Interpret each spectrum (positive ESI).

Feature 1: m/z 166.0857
83.0210 3
103.0534 6 = C8H7+
106.0269 2
107.0481 2
109.0700 3
120.0810 49 = C8H10N+
120.9761 2
121.0844 5
125.0862 2
126.9866 2
131.0445 2
143.9995 10
144.9610 3
149.0573 2
151.0111 2
162.0085 5
166.0848 100 = C9H12NO2+ (precursor)
Identity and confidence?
C9H12NO2+; most likely C9H11NO2 as [M+H]+. No structure assigned. It comes off at 0.9 min.
Ranked candidates: Cinnamic acid, O=C(O)C=Cc1ccccc1 as [M+NH4]+ (19%); Phenylalanine, NC(Cc1ccccc1)C(=O)O as [M+H]+ (9%); not listed (72%)

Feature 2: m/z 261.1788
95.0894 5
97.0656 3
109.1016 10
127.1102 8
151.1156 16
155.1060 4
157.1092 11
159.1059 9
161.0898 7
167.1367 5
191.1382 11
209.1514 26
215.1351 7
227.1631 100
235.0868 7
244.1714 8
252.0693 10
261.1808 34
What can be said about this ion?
No confident match or formula. It comes off at 3.1 min.

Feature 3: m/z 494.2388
107.0497 64 = C7H7O+
149.0544 15
150.0619 9
167.0643 13
169.0500 10 = C8H9O4+
181.0460 12
191.1100 13
229.0478 12 = C13H9O4+
233.0815 10 = C13H13O4+
261.0851 10
265.0639 11
283.1582 14 = C18H21NO2+•
297.1500 53 = C19H21O3+
298.1495 27 = C11H24NO8+
313.0919 10 = C14H17O8+
315.1571 100 = C19H23O4+
316.1625 18
327.0965 10
390.1320 10
415.1598 14 = C22H25NO7+•
439.2376 10
471.2257 12
Annotation?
The ion is C25H36NO9+. It comes off at 3.4 min.

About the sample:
Sample origin: Homo sapiens
Acquired on: maXis
Preparation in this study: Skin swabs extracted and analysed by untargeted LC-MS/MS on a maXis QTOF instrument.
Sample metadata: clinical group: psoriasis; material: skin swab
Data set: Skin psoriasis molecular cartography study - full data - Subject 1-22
